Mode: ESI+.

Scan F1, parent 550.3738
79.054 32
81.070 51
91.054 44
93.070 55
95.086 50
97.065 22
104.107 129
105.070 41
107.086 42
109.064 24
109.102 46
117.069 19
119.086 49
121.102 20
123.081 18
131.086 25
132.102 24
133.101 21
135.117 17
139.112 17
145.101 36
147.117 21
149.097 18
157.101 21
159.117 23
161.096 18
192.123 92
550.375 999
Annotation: Tentative composition C31H52NO7+. RT = 10.2 min.
Assigned peaks: 550.375 C31H52NO7+ (precursor) | 192.123 C8H18NO4+ | 161.096 C11H13O+ | 159.117 C12H15+ | 157.101 C12H13+ | 149.097 C10H13O+ | 147.117 C11H15+ | 145.101 C11H13+ | 139.112 C9H15O+ | 135.117 C10H15+ | 133.101 C10H13+ | 132.102 C6H14NO2+ | 131.086 C10H11+ | 123.081 C8H11O+ | 121.102 C9H13+ | 119.086 C9H11+ | 117.069 C9H9+ | 109.102 C8H13+ | 109.064 C7H9O+ | 107.086 C8H11+ | 105.070 C8H9+ | 104.107 C5H14NO+ | 97.065 C6H9O+ | 95.086 C7H11+ | 93.070 C7H9+ | 91.054 C7H7+ | 81.070 C6H9+ | 79.054 C6H7+

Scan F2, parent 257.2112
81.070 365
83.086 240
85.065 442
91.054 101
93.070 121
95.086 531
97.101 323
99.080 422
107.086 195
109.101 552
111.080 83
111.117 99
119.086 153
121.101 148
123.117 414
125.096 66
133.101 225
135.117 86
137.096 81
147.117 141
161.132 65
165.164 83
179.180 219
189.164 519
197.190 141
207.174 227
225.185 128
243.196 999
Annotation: Ion C15H29O3+, likely [M+H]+ of C15H28O3; structure open. RT = 10.6 min.
Assigned peaks: 243.196 C14H27O3+ (CH2 lost) | 225.185 C14H25O2+ (CH4O lost) | 207.174 C14H23O+ (CH6O2 lost) | 197.190 C13H25O+ (C2H4O2 lost) | 189.164 C14H21+ (CH8O3 lost) | 179.180 C13H23+ (C2H6O3 lost) | 165.164 C12H21+ (C3H8O3 lost) | 161.132 C12H17+ (C3H12O3 lost) | 137.096 C9H13O+ | 135.117 C10H15+ | 133.101 C10H13+ | 125.096 C8H13O+ | 123.117 C9H15+ | 121.101 C9H13+ | 119.086 C9H11+ | 111.117 C8H15+ | 111.080 C7H11O+ | 109.101 C8H13+ | 107.086 C8H11+ | 99.080 C6H11O+ | 97.101 C7H13+ | 95.086 C7H11+ | 93.070 C7H9+ | 91.054 C7H7+ | 85.065 C5H9O+ | 83.086 C6H11+ | 81.070 C6H9+

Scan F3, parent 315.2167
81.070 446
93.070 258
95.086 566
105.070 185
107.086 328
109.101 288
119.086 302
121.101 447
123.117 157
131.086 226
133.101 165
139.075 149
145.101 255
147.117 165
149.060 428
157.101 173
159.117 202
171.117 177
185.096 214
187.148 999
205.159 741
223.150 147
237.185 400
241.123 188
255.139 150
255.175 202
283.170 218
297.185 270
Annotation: Ion C17H31O5+, likely [M+H]+ of C17H30O5; structure open. RT = 10.1 min.
Assigned peaks: 237.185 C15H25O2+ (C2H6O3 lost) | 205.159 C14H21O+ | 187.148 C14H19+ | 171.117 C13H15+ | 159.117 C12H15+ | 157.101 C12H13+ | 149.060 C9H9O2+ | 147.117 C11H15+ | 145.101 C11H13+ | 139.075 C8H11O2+ | 133.101 C10H13+ | 131.086 C10H11+ | 123.117 C9H15+ | 121.101 C9H13+ | 119.086 C9H11+ | 109.101 C8H13+ | 107.086 C8H11+ | 105.070 C8H9+ | 95.086 C7H11+ | 93.070 C7H9+ | 81.070 C6H9+

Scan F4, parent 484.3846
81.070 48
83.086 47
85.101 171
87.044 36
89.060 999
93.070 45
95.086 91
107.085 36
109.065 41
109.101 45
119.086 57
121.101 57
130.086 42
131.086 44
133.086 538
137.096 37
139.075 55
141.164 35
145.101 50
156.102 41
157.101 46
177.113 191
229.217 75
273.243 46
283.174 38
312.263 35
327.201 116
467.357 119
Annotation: Ion C24H54NO8+, likely [M+NH4]+ of C24H50O8; structure open. Likely class: Organooxygen compounds. RT = 10.3 min.
Chance of each structure for C24H50O8 [M+NH4]+: 0.50 CCCCCCCCCCOCCOCCOCCOCCOCCOCCOCCO | 0.50 something else
Assigned peaks: 467.357 C24H51O8+ (NH3 lost) | 327.201 C14H31O8+ | 229.217 C14H29O2+ | 177.113 C8H17O4+ | 157.101 C12H13+ | 156.102 C8H14NO2+ | 145.101 C11H13+ | 139.075 C8H11O2+ | 133.086 C6H13O3+ | 131.086 C10H11+ | 121.101 C9H13+ | 119.086 C9H11+ | 109.101 C8H13+ | 109.065 C7H9O+ | 95.086 C7H11+ | 93.070 C7H9+ | 89.060 C4H9O2+ | 85.101 C6H13+ | 83.086 C6H11+ | 81.070 C6H9+

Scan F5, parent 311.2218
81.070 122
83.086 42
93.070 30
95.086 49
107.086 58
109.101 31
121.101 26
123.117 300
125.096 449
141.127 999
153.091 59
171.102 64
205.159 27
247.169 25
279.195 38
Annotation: Tentative composition C18H31O4+. RT = 10.2 min.
Assigned peaks: 171.102 C9H15O3+ | 153.091 C9H13O2+ | 141.127 C9H17O+ | 125.096 C8H13O+ | 123.117 C9H15+ | 107.086 C8H11+ | 95.086 C7H11+ | 83.086 C6H11+ | 81.070 C6H9+

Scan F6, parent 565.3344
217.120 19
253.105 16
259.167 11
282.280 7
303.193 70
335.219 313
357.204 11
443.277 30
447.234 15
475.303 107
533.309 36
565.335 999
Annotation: Ion C29H50NaO9+, likely [M+Na]+ of C29H50O9; structure open. RT = 10.7 min.
Assigned peaks: 565.335 C29H50NaO9+ (precursor) | 533.309 C28H46NaO8+ (CH4O lost) | 475.303 C26H44NaO6+ (C3H6O3 lost) | 443.277 C25H40NaO5+ | 335.219 C18H32NaO4+ | 303.193 C17H28NaO3+ | 253.105 C11H18NaO5+ | 217.120 C12H18NaO2+

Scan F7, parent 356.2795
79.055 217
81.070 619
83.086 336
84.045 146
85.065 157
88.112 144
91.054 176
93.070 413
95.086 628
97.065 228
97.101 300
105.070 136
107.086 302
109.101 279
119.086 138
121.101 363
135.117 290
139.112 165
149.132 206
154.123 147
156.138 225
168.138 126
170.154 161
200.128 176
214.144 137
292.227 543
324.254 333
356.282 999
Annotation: No annotation. RT = 10.6 min

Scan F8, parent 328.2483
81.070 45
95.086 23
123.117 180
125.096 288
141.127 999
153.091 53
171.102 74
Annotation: Ion C18H34NO4+, likely [M+NH4]+ of C18H30O4; structure open. RT = 10.2 min.
Assigned peaks: 171.102 C9H15O3+ | 153.091 C9H13O2+ | 141.127 C9H17O+ | 125.096 C8H13O+ | 123.117 C9H15+ | 81.070 C6H9+

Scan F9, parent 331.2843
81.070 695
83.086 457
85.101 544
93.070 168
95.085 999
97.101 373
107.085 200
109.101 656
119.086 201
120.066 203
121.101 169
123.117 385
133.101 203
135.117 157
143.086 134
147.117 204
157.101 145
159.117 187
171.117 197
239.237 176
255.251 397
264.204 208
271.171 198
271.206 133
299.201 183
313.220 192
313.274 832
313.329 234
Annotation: Ion C19H39O4+, likely [M+H]+ of C19H38O4; structure open. RT = 10.6 min.
Assigned peaks: 313.274 C19H37O3+ (H2O lost) | 239.237 C16H31O+ (C3H8O3 lost) | 159.117 C12H15+ | 147.117 C11H15+ | 135.117 C10H15+ | 133.101 C10H13+ | 123.117 C9H15+ | 121.101 C9H13+ | 119.086 C9H11+ | 109.101 C8H13+ | 107.085 C8H11+ | 97.101 C7H13+ | 95.085 C7H11+ | 93.070 C7H9+ | 85.101 C6H13+ | 83.086 C6H11+ | 81.070 C6H9+

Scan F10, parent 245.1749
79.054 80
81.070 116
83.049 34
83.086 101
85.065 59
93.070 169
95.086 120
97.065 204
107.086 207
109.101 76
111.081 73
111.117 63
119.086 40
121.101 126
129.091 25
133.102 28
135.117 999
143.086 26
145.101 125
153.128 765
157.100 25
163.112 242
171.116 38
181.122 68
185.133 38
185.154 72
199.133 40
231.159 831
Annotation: Ion C13H25O4+, likely [M+H]+ of C13H24O4; structure open. Likely class: Fatty Acyls. RT = 10.2 min.
Chance of each structure for C13H24O4 [M+H]+: 0.14 Dimethyl undecanedioate, COC(=O)CCCCCCCCCC(=O)OC | 0.04 12-methoxy-12-oxododecanoic acid, COC(=O)CCCCCCCCCCC(=O)O | 0.82 something else
Assigned peaks: 231.159 C12H23O4+ (CH2 lost) | 185.154 C11H21O2+ (C2H4O2 lost) | 181.122 C11H17O2+ (C2H8O2 lost) | 163.112 C11H15O+ (C2H10O3 lost) | 153.128 C10H17O+ (C3H8O3 lost) | 145.101 C11H13+ | 135.117 C10H15+ | 121.101 C9H13+ | 111.117 C8H15+ | 111.081 C7H11O+ | 109.101 C8H13+ | 107.086 C8H11+ | 97.065 C6H9O+ | 95.086 C7H11+ | 93.070 C7H9+ | 85.065 C5H9O+ | 83.086 C6H11+ | 81.070 C6H9+ | 79.054 C6H7+

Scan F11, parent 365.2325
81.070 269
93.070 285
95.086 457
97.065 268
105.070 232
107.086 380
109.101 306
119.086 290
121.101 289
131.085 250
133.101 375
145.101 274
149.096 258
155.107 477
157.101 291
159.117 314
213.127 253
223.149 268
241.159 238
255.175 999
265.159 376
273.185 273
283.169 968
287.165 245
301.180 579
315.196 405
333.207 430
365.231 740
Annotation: The ion is C21H33O5+. RT = 9.8 min.
Assigned peaks: 365.231 C21H33O5+ (precursor) | 333.207 C20H29O4+ (CH4O lost) | 315.196 C20H27O3+ (CH6O2 lost) | 301.180 C19H25O3+ (C2H8O2 lost) | 287.165 C18H23O3+ (C3H10O2 lost) | 283.169 C19H23O2+ (C2H10O3 lost) | 273.185 C18H25O2+ (C3H8O3 lost) | 265.159 C19H21O+ | 255.175 C18H23O+ | 159.117 C12H15+ | 157.101 C12H13+ | 155.107 C9H15O2+ | 149.096 C10H13O+ | 145.101 C11H13+ | 133.101 C10H13+ | 131.085 C10H11+ | 121.101 C9H13+ | 119.086 C9H11+ | 109.101 C8H13+ | 107.086 C8H11+ | 105.070 C8H9+ | 97.065 C6H9O+ | 95.086 C7H11+ | 93.070 C7H9+ | 81.070 C6H9+

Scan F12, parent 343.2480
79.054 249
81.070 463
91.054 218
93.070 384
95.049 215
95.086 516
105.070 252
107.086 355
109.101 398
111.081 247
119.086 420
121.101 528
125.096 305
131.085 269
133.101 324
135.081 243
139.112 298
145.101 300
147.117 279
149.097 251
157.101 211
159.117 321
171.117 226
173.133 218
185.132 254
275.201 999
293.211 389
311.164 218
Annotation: Ion C19H35O5+, likely [M+H]+ of C19H34O5; structure open. RT = 9.6 min.
Assigned peaks: 293.211 C18H29O3+ (CH6O2 lost) | 275.201 C18H27O2+ (CH8O3 lost) | 185.132 C14H17+ | 173.133 C13H17+ | 171.117 C13H15+ | 159.117 C12H15+ | 157.101 C12H13+ | 149.097 C10H13O+ | 147.117 C11H15+ | 145.101 C11H13+ | 139.112 C9H15O+ | 135.081 C9H11O+ | 133.101 C10H13+ | 131.085 C10H11+ | 125.096 C8H13O+ | 121.101 C9H13+ | 119.086 C9H11+ | 111.081 C7H11O+ | 109.101 C8H13+ | 107.086 C8H11+ | 105.070 C8H9+ | 95.086 C7H11+ | 95.049 C6H7O+ | 93.070 C7H9+ | 91.054 C7H7+ | 81.070 C6H9+ | 79.054 C6H7+

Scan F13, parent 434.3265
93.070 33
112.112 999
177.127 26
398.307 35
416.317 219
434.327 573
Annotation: The ion is C26H44NO4+. Likely class: Steroids and steroid derivatives. RT = 10.0 min.
Assigned peaks: 434.327 C26H44NO4+ (precursor) | 416.317 C26H42NO3+ (H2O lost) | 112.112 C7H14N+

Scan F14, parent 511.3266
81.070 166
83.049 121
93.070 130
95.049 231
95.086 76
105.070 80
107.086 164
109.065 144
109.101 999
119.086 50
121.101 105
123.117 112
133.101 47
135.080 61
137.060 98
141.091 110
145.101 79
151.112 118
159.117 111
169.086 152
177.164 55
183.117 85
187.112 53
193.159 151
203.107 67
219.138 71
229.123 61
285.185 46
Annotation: Ion C28H47O8+, likely [M+H]+ of C28H46O8; structure open. RT = 10.2 min.
Assigned peaks: 229.123 C15H17O2+ | 219.138 C14H19O2+ | 203.107 C13H15O2+ | 193.159 C13H21O+ | 187.112 C13H15O+ | 183.117 C14H15+ | 177.164 C13H21+ | 169.086 C9H13O3+ | 159.117 C12H15+ | 151.112 C10H15O+ | 145.101 C11H13+ | 141.091 C8H13O2+ | 137.060 C8H9O2+ | 135.080 C9H11O+ | 133.101 C10H13+ | 123.117 C9H15+ | 121.101 C9H13+ | 119.086 C9H11+ | 109.101 C8H13+ | 109.065 C7H9O+ | 107.086 C8H11+ | 105.070 C8H9+ | 95.086 C7H11+ | 95.049 C6H7O+ | 93.070 C7H9+ | 83.049 C5H7O+ | 81.070 C6H9+

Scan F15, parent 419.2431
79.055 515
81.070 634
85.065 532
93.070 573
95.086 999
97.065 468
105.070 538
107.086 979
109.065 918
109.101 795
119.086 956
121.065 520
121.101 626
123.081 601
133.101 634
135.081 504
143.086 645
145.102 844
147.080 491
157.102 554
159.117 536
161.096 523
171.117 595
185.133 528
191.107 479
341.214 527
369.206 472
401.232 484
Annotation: The ion is C24H35O6+. RT = 9.9 min.
Assigned peaks: 401.232 C24H33O5+ (H2O lost) | 369.206 C23H29O4+ (CH6O2 lost) | 191.107 C12H15O2+ | 185.133 C14H17+ | 171.117 C13H15+ | 161.096 C11H13O+ | 159.117 C12H15+ | 157.102 C12H13+ | 147.080 C10H11O+ | 145.102 C11H13+ | 143.086 C11H11+ | 135.081 C9H11O+ | 133.101 C10H13+ | 123.081 C8H11O+ | 121.101 C9H13+ | 121.065 C8H9O+ | 119.086 C9H11+ | 109.101 C8H13+ | 109.065 C7H9O+ | 107.086 C8H11+ | 105.070 C8H9+ | 97.065 C6H9O+ | 95.086 C7H11+ | 93.070 C7H9+ | 85.065 C5H9O+ | 81.070 C6H9+ | 79.055 C6H7+

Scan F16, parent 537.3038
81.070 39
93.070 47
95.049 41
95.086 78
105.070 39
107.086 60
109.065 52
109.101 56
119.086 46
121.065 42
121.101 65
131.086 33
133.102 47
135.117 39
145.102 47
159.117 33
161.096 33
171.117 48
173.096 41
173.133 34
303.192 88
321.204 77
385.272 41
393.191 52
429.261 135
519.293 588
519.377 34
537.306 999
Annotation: Ion C27H46NaO9+, likely [M+Na]+ of C27H46O9; structure open. RT = 9.7 min.
Assigned peaks: 537.306 C27H46NaO9+ (precursor) | 519.293 C27H44NaO8+ (H2O lost) | 429.261 C24H38NaO5+ | 385.272 C23H38NaO3+ | 321.204 C17H30NaO4+ | 173.133 C13H17+ | 173.096 C12H13O+ | 171.117 C13H15+ | 161.096 C11H13O+ | 159.117 C12H15+ | 145.102 C11H13+ | 135.117 C10H15+ | 133.102 C10H13+ | 131.086 C10H11+ | 121.101 C9H13+ | 121.065 C8H9O+ | 119.086 C9H11+ | 109.101 C8H13+ | 109.065 C7H9O+ | 107.086 C8H11+ | 105.070 C8H9+ | 95.086 C7H11+ | 95.049 C6H7O+ | 93.070 C7H9+ | 81.070 C6H9+

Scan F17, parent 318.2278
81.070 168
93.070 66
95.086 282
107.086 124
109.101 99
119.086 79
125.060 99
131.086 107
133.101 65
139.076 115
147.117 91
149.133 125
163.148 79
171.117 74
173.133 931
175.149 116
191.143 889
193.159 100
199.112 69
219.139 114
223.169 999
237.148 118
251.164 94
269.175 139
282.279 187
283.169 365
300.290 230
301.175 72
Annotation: Ion C16H32NO5+, likely [M+NH4]+ of C16H28O5; structure open. RT = 9.7 min.
Assigned peaks: 269.175 C15H25O4+ (CH7NO lost) | 251.164 C15H23O3+ (CH9NO2 lost) | 237.148 C14H21O3+ (C2H11NO2 lost) | 223.169 C14H23O2+ (C2H9NO3 lost) | 219.139 C14H19O2+ (C2H13NO3 lost) | 193.159 C13H21O+ | 191.143 C13H19O+ | 175.149 C13H19+ | 173.133 C13H17+ | 171.117 C13H15+ | 163.148 C12H19+ | 149.133 C11H17+ | 147.117 C11H15+ | 139.076 C8H11O2+ | 133.101 C10H13+ | 131.086 C10H11+ | 125.060 C7H9O2+ | 119.086 C9H11+ | 109.101 C8H13+ | 107.086 C8H11+ | 95.086 C7H11+ | 93.070 C7H9+ | 81.070 C6H9+

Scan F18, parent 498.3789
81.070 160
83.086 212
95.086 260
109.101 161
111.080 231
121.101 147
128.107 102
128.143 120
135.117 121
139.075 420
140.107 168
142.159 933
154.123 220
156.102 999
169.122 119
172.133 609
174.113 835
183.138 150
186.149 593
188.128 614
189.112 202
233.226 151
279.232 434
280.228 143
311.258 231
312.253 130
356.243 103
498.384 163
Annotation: The ion is C28H52NO6+. Likely class: Fatty Acyls. RT = 10.7 min.
Assigned peaks: 498.384 C28H52NO6+ (precursor) | 356.243 C19H34NO5+ | 312.253 C18H34NO3+ | 311.258 C19H35O3+ | 280.228 C17H30NO2+ | 279.232 C18H31O2+ | 233.226 C17H29+ | 189.112 C9H17O4+ | 188.128 C9H18NO3+ | 186.149 C10H20NO2+ | 183.138 C11H19O2+ | 174.113 C8H16NO3+ | 172.133 C9H18NO2+ | 169.122 C10H17O2+ | 156.102 C8H14NO2+ | 154.123 C9H16NO+ | 142.159 C9H20N+ | 140.107 C8H14NO+ | 139.075 C8H11O2+ | 135.117 C10H15+ | 128.143 C8H18N+ | 128.107 C7H14NO+ | 121.101 C9H13+ | 111.080 C7H11O+ | 109.101 C8H13+ | 95.086 C7H11+ | 83.086 C6H11+ | 81.070 C6H9+

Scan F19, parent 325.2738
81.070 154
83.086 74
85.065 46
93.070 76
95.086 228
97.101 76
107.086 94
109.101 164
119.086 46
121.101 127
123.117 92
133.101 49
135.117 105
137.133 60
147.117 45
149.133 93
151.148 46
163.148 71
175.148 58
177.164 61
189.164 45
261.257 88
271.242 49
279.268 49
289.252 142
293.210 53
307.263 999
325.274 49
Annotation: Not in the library, but it fragments like FA 18:2;O offset by +28.0313 = +C2H4. That gives C20H36O3 ([M+H]+). Likely change: C2H4 more (chain two carbons longer, or two methyls). The link is tentative. RT = 10.8 min.
Assigned peaks: 325.274 C20H37O3+ (precursor) | 307.263 C20H35O2+ (H2O lost) | 289.252 C20H33O+ (2 H2O lost) | 279.268 C19H35O+ (CH2O2 lost) | 271.242 C20H31+ (3 H2O lost) | 261.257 C19H33+ (CH2O2 + H2O lost) | 177.164 C13H21+ | 175.148 C13H19+ | 163.148 C12H19+ | 151.148 C11H19+ | 149.133 C11H17+ | 147.117 C11H15+ | 137.133 C10H17+ | 135.117 C10H15+ | 133.101 C10H13+ | 123.117 C9H15+ | 121.101 C9H13+ | 119.086 C9H11+ | 109.101 C8H13+ | 107.086 C8H11+ | 97.101 C7H13+ | 95.086 C7H11+ | 93.070 C7H9+ | 83.086 C6H11+ | 81.070 C6H9+

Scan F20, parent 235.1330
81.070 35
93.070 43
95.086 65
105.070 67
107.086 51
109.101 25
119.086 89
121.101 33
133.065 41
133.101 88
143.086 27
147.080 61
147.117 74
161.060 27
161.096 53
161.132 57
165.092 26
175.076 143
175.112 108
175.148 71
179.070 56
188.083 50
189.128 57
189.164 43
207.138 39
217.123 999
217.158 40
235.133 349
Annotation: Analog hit: Terrecyclic Acid | C=C1C(=O)CC2C3CCC(C(=O)O)C12CC3(C)C | [M+H]+ | delta -14.0157 | -CH2. Likely C14H18O3, observed as [M+H]+. Treat the relationship as a lead only. RT = 10.2 min.
Assigned peaks: 235.133 C14H19O3+ (precursor) | 217.123 C14H17O2+ (H2O lost) | 207.138 C13H19O2+ (CO lost) | 189.128 C13H17O+ (CH2O2 lost) | 179.070 C10H11O3+ (C4H8 lost) | 175.112 C12H15O+ (C2H4O2 lost) | 175.076 C11H11O2+ (C3H8O lost) | 165.092 C10H13O2+ (C4H6O lost) | 161.132 C12H17+ (C2H2O3 lost) | 161.096 C11H13O+ (C3H6O2 lost) | 161.060 C10H9O2+ (C4H10O lost) | 147.117 C11H15+ (C3H4O3 lost) | 147.080 C10H11O+ (C4H8O2 lost) | 143.086 C11H11+ (C3H8O3 lost) | 133.101 C10H13+ | 133.065 C9H9O+ | 121.101 C9H13+ | 119.086 C9H11+ | 107.086 C8H11+ | 105.070 C8H9+ | 95.086 C7H11+ | 93.070 C7H9+ | 81.070 C6H9+

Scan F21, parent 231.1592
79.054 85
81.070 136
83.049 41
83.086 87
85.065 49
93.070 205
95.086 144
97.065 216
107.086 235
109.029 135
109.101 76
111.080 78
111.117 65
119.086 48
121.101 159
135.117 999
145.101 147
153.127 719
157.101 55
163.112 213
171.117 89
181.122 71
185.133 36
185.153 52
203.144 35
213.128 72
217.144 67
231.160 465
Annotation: The ion is C12H23O4+. RT = 10.2 min.
Assigned peaks: 231.160 C12H23O4+ (precursor) | 217.144 C11H21O4+ (CH2 lost) | 185.153 C11H21O2+ (CH2O2 lost) | 181.122 C11H17O2+ (CH6O2 lost) | 163.112 C11H15O+ (CH8O3 lost) | 153.127 C10H17O+ (C2H6O3 lost) | 145.101 C11H13+ (CH10O4 lost) | 135.117 C10H15+ (C2H8O4 lost) | 121.101 C9H13+ | 119.086 C9H11+ | 111.117 C8H15+ | 111.080 C7H11O+ | 109.101 C8H13+ | 109.029 C6H5O2+ | 107.086 C8H11+ | 97.065 C6H9O+ | 95.086 C7H11+ | 93.070 C7H9+ | 85.065 C5H9O+ | 83.086 C6H11+ | 83.049 C5H7O+ | 81.070 C6H9+ | 79.054 C6H7+

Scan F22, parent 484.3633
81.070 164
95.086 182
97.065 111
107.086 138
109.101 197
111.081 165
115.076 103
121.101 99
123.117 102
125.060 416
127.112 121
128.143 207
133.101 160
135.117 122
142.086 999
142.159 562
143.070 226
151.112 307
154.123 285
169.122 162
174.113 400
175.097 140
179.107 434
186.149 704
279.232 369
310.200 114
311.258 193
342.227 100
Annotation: The ion is C27H50NO6+. RT = 10.6 min.
Assigned peaks: 311.258 C19H35O3+ | 279.232 C18H31O2+ | 186.149 C10H20NO2+ | 179.107 C11H15O2+ | 175.097 C8H15O4+ | 174.113 C8H16NO3+ | 169.122 C10H17O2+ | 154.123 C9H16NO+ | 151.112 C10H15O+ | 143.070 C7H11O3+ | 142.159 C9H20N+ | 142.086 C7H12NO2+ | 135.117 C10H15+ | 133.101 C10H13+ | 128.143 C8H18N+ | 127.112 C8H15O+ | 125.060 C7H9O2+ | 123.117 C9H15+ | 121.101 C9H13+ | 115.076 C6H11O2+ | 111.081 C7H11O+ | 109.101 C8H13+ | 107.086 C8H11+ | 97.065 C6H9O+ | 95.086 C7H11+ | 81.070 C6H9+

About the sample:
Source given for the study: environmental samples
MS platform: Q Exactive
This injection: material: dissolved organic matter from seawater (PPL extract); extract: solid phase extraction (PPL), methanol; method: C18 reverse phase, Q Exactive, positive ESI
Dataset: Lab ETNP 2017 and 2018
